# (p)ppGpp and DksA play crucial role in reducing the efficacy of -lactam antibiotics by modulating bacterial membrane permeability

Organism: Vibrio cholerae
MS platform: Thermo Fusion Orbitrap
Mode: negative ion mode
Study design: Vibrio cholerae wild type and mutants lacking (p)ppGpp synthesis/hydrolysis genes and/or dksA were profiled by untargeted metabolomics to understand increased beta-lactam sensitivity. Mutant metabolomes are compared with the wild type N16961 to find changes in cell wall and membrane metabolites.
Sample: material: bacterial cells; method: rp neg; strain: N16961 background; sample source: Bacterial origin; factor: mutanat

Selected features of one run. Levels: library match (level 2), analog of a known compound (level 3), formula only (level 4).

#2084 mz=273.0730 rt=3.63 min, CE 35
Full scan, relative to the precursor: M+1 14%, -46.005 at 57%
66.9755 31
90.9784 24
184.0607 57 C8H10NO4- (loss of C2H3NO3)
227.0669 100 C9H11N2O5- (loss of CH2O2)
258.0406 29
-> The ion is C10H13N2O7-.

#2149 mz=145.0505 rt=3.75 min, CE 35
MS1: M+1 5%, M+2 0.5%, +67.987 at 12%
53.9862 7
57.0343 100 C3H5O- (loss of C3H4O3)
59.0134 22 C2H3O2- (loss of C4H6O2)
71.0134 22 C3H3O2- (loss of C3H6O2)
71.0499 42 C4H7O- (loss of C2H2O3)
73.0291 17 C3H5O2- (loss of C3H4O2)
83.0500 64 C5H7O- (loss of CH2O3)
85.0292 14 C4H5O2- (loss of C2H4O2)
99.0450 32 C5H7O2- (loss of CH2O2)
100.9332 42
101.0605 50 C5H9O2- (loss of CO2)
127.0397 55 C6H7O3- (loss of H2O)
139.0387 7
145.0503 66 C6H9O4- precursor
-> The ion is C6H9O4-.

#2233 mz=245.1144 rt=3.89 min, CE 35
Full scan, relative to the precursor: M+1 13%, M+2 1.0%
84.0449 4 C4H6NO-
102.0558 21 C4H8NO2-
115.0876 26 C5H11N2O- from *NC(=O)C(N)C(C)C
116.0714 100 C5H10NO2-
128.0351 38 C5H6NO3-
157.1344 33 C8H17N2O- (loss of C2O4)
183.1134 9 C9H15N2O2- (loss of CH2O3)
201.1241 42 C9H17N2O3- (loss of CO2)
217.9941 5
227.1034 27 C10H15N2O4- (loss of H2O)
245.1141 47 C10H17N2O5- precursor
-> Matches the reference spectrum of Val-Glu. Formula C10H18N2O5, ion [M-H]-, structure CC(C)C(N)C(=O)NC(CCC(=O)O)C(=O)O.

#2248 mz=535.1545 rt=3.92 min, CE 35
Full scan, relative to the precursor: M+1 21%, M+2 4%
135.0309 49 C5H3N4O-
267.0734 100
268.0770 3
-> The ion is C20H23N8O10-. Class: Purine nucleosides.

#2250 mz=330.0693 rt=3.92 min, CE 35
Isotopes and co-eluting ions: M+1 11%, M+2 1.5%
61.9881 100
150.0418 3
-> Formula only (level 4): ion C10H12N5O8-; adduct uncertain.

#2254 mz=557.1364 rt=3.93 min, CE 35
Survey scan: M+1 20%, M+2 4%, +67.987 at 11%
135.0309 62 C5H3N4O-
267.0733 100 C10H11N4O5-
557.1358 38 C20H22N8NaO10- precursor
-> The ion is C20H22N8NaO10-. This ion alone may not settle the call.

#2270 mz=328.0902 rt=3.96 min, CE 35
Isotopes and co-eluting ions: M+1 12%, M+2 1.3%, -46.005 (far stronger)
108.0200 4 C4H2N3O-
133.0153 20
150.0418 100 C5H4N5O-
282.0842 50 C10H12N5O5- (loss of CH2O2)
-> The ion is C11H14N5O7-. Class: Purine nucleosides.

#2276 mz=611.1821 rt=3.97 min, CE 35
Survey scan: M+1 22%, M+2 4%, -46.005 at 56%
150.0418 58 C5H4N5O-
282.0842 100 C10H12N5O5-
-> The ion is C21H27N10O12-. This ion alone may not settle the call.

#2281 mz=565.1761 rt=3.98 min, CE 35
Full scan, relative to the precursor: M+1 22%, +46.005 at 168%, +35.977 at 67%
133.0151 5
150.0418 76 C5H4N5O-
282.0841 100 C10H12N5O5-
-> The ion is C20H25N10O10-.

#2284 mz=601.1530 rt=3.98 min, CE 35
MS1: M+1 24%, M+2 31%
150.0417 36 C5H4N5O-
282.0842 100 C10H12N5O5-
318.0608 22
-> The ion is C20H26ClN10O10-. This ion alone may not settle the call.

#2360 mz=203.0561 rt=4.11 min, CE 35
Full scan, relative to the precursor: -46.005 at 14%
59.0133 87 C2H3O2-
60.9428 58
64.0358 60
66.9297 55
123.0445 94 C7H7O2- (loss of CH4O4)
141.0552 100 C7H9O3- (loss of CH2O3)
-> The ion is C8H11O6-.

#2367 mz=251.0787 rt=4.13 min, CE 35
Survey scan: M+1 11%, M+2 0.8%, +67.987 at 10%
92.0252 8 C4H2N3-
108.0200 5 C4H2N3O-
135.0309 100 C5H3N4O- from *n1cnc2c(=O)[nH]cnc21
161.0465 12 C7H5N4O- (loss of C3H6O3)
251.0784 34 C10H11N4O4- precursor
-> Level 2: Deoxyinosine | C10H12N4O4 | [M-H]- | O=c1[nH]cnc2c1ncn2C1CC(O)C(CO)O1

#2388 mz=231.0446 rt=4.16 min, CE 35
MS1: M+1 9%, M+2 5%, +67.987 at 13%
61.9880 26
74.0244 100 C2H4NO2-
84.0450 15 C4H6NO-
84.0967 15
89.8869 14
100.0035 64 C3H2NO3-
123.0556 22 C6H7N2O-
135.8400 16
140.9600 29
156.0354 15 C6H8N2OS-•
156.9550 28
184.9498 45
185.0563 63 C7H9N2O4- (loss of CH2S)
-> The ion is C8H11N2O4S-.

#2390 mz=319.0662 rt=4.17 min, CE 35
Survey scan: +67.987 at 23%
53.9861 12
61.9880 100
64.0101 12
70.0082 13
72.0688 11
75.0753 14
135.0309 81 C5H3N4O-
173.1153 11
241.1963 11
250.0026 11
251.0788 74 C10H11N4O4- (loss of CHNaO2)
-> The ion is C11H12N4NaO6-. This ion alone may not settle the call.

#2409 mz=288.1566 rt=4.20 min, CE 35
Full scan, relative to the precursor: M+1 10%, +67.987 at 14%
51.0552 12
61.9912 12
63.0376 14
68.0858 14
88.0401 100 C3H6NO2-
101.0715 28 C4H9N2O-
105.9443 14
119.0828 14 C4H11N2O2-
121.0178 13
155.0821 39 C7H11N2O2-
162.0758 12
244.1301 74 C10H18N3O4- (loss of C2H4O)
260.0345 14
-> The ion is C12H22N3O5-. Class: Polypeptides.

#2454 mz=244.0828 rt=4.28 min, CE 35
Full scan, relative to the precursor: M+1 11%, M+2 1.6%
61.0571 5
61.9880 29
71.0498 12 C4H7O-
96.0452 15 C5H6NO-
97.0291 9 C5H5O2-
102.0557 100 C4H8NO2-
115.0397 42 C5H7O3-
128.0349 88 C5H6NO3-
141.9099 5
146.0455 35 C5H8NO4- (loss of C5H6O2)
200.0926 10 C9H14NO4- (loss of CO2)
226.0712 8 C10H12NO5- (loss of H2O)
244.0826 11 C10H14NO6- precursor
-> The ion is C10H14NO6-.

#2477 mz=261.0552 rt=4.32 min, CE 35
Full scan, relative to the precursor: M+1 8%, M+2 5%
59.0136 25 C2H3O2-
74.0244 89 C2H4NO2-
82.0659 6 C5H8N-
102.9332 8
111.0558 13 C5H7N2O-
123.0558 5 C6H7N2O-
128.0713 10 C6H10NO2-
139.0873 67 C7H11N2O-
146.9230 5
171.0770 9 C7H11N2O3- (loss of C2H2O2S)
183.0772 100 C8H11N2O3- (loss of CH2O2S)
215.0674 22 C8H11N2O5- (loss of CH2S)
227.0676 11 C9H11N2O5- (loss of H2S)
261.0551 13 C9H13N2O5S- precursor
-> Ion C9H13N2O5S-, likely [M-H]- of C9H14N2O5S; structure open. Class: Carboxylic acids and derivatives.
Chance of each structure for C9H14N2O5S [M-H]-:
  14% O=C(O)CNC(=O)C1CCSCC(C(=O)O)N1 (in silico)
  3% 2-(1,3-thiazolidine-4-carbonylamino)pentanedioic acid, O=C(O)CCC(NC(=O)C1CSCN1)C(=O)O
  83% not listed

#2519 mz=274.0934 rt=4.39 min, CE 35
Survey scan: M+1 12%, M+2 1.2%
71.0136 8 C3H3O2-
89.0241 100 C3H5O3-
100.0401 12 C4H6NO2-
112.0401 5 C5H6NO2-
142.0506 3
202.0718 4 C8H12NO5- (loss of C3H4O2)
232.0824 6 C9H14NO6- (loss of C2H2O)
274.0931 63 C11H16NO7- precursor
-> The ion is C11H16NO7-.

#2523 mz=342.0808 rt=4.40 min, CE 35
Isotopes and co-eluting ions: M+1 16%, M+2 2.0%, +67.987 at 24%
89.0241 48 C3H5O3-
100.0400 6 C4H6NO2-
232.0825 4 C9H14NO6-
274.0930 100 C11H16NO7- (loss of CHNaO2)
275.0969 3
296.0749 9 C11H15NNaO7- (loss of CH2O2)
-> The ion is C12H17NNaO9-. This ion alone may not settle the call.

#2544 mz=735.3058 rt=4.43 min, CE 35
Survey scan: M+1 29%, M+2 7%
64.0128 6
79.0193 6
88.0401 6
128.0350 9
282.1085 6 C8H20F3NO4P-
292.1781 6
371.1577 15
532.2256 100
707.4015 6
-> Ion C38H43F3N6O4P-; neutral C38H44F3N6O4P, RDBE 19; structure open.

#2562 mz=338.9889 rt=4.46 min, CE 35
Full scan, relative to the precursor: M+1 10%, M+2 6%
78.9587 33 O3P-
92.0837 8
96.9693 100 H2O4P-
100.0881 8
176.9355 7
325.2354 7
338.9877 9 C6H13O12P2- precursor
-> Ion C6H13O12P2-, likely [M-H]- of C6H14O12P2; structure open.
Chance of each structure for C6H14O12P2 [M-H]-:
  30% Fosfructose, O=P(O)(O)OCC1OC(O)(COP(=O)(O)O)C(O)C1O
  14% 1,6-di-O-phosphono-fructose, O=C(COP(=O)(O)O)C(O)C(O)C(O)COP(=O)(O)O
  13% Fructose 2,6-bisphosphate, O=P(O)(O)OCC1OC(CO)(OP(=O)(O)O)C(O)C1O
  43% not listed

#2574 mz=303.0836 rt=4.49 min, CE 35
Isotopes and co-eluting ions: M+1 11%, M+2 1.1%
101.9406 6
125.0353 100 C5H5N2O2-
145.9304 8
-> The ion is C11H15N2O8-.

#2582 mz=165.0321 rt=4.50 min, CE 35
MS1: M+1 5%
52.0204 7
78.9588 100 O3P- (loss of C5H10O)
96.9597 36
96.9691 45 H2O4P- (loss of C5H8)
-> Ion C5H10O4P-, likely [M-H]- of C5H11O4P; structure open. Class: Organic phosphoric acids and derivatives.
Chance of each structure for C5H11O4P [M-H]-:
  13% dimethylallyl phosphate, CC(C)=CCOP(=O)(O)O
  87% not listed

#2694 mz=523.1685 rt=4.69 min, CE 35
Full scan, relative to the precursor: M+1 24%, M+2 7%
71.9702 5
102.0556 7 C4H8NO2-
128.0350 100 C5H6NO3-
136.0400 11 C7H6NO2-
146.0454 22 C5H8NO4-
195.0772 5 C9H11N2O3-
239.0665 6 C10H11N2O5-
247.0724 6 C12H11N2O4-
257.0781 10 C10H13N2O6-
275.0887 8 C10H15N2O7-
309.7615 5
424.7184 4
505.1581 9 C22H25N4O10- (loss of H2O)
523.1683 45 C22H27N4O11- precursor
-> Ion C22H27N4O11-, likely [M-H]- of C22H28N4O11; structure open.
Chance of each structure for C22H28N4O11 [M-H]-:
  49% Nc1ccc(C(=O)NC(CCC(=O)NC(CCC(=O)NC(CCC(=O)O)C(=O)O)C(=O)O)C(=O)O)cc1
  3% Nc1ccc(C(=O)NC(CCC(=O)O)C(=O)NC(CCC(=O)O)C(=O)NC(CCC(=O)O)C(=O)O)cc1
  48% not listed

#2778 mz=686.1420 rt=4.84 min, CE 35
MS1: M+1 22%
78.9587 100 O3P-
96.9691 22 H2O4P-
102.8919 8
134.8453 9
145.1931 9
158.9251 21
194.9170 9
200.1336 9
208.0378 16
339.0779 55
346.0553 23
408.0109 18
419.0451 30
686.1418 87 C21H34N7O13P2S- precursor
-> Tentative: 3'-Dephosphocoenzyme A (C21H35N7O13P2S, [M-H]-), CC(C)(COP(=O)(O)OP(=O)(O)OCC1OC(n2cnc3c(N)ncnc32)C(O)C1O)C(O)C(=O)NCCC(=O)NCCS, or a close isomer.

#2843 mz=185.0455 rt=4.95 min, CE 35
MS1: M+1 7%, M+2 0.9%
79.0548 3
95.0499 6 C6H7O- (loss of C2H2O4)
97.0656 100 C6H9O- (loss of C2O4)
116.9280 3
141.0552 3
-> Ion C8H9O5-, likely [M-H]- of C8H10O5; structure open.
Chance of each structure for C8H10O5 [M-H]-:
  10% 3-(2-hydroxy-4-methyl-5-oxo-2H-furan-3-yl)propanoic acid, CC1=C(CCC(=O)O)C(O)OC1=O
  90% not listed

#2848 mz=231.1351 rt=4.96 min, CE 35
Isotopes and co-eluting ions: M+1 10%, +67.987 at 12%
51.9457 15
61.9879 28
74.0243 19 C2H4NO2-
97.9461 21
129.9359 28
130.0870 100 C6H12NO2-
142.9438 22
143.1188 19 C7H15N2O- (loss of C3H4O3)
156.9552 30
170.0204 16
175.9419 19
184.9501 39
187.1086 88 C8H15N2O3- (loss of C2H4O)
217.0996 14
-> The ion is C10H19N2O4-.

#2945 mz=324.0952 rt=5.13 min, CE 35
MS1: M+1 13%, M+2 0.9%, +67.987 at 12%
107.0361 4
108.0200 7 C4H2N3O-
126.0307 3
133.0153 35
134.0356 5 C6H4N3O-
150.0418 100 C5H4N5O-
164.0575 13 C6H6N5O-
192.0524 20 C7H6N5O2-
204.0523 5 C8H6N5O2-
282.0844 9 C10H12N5O5- (loss of C2H2O)
324.0948 8 C12H14N5O6- precursor
-> The ion is C12H14N5O6-.

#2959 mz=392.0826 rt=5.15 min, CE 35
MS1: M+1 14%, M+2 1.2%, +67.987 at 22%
61.9879 4
108.0199 4
119.9470 4
133.0151 18
134.0358 5 C6H4N3O-
150.0054 4
150.0418 100 C5H4N5O-
162.0310 4
164.0574 17 C6H6N5O-
192.0524 35 C7H6N5O2-
204.0523 12 C8H6N5O2-
264.0738 4 C10H10N5O4-
282.0845 24 C10H12N5O5-
324.0948 71 C12H14N5O6- (loss of CHNaO2)
-> Ion C13H15N5NaO8-, likely [M-H+HCOONa]- of C12H15N5O6; structure open. Class: Purine nucleosides. This ion alone may not settle the call.

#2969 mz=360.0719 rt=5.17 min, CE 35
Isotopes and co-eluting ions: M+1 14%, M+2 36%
51.9369 9
61.9879 13
72.0255 8
133.0150 16
150.0419 100 C5H4N5O-
158.9247 10
164.0577 10 C6H6N5O-
169.9781 9
305.9746 10
309.7124 10
324.0938 49 C12H14N5O6- (loss of HCl)
328.0645 10
-> The ion is C12H15ClN5O6-.
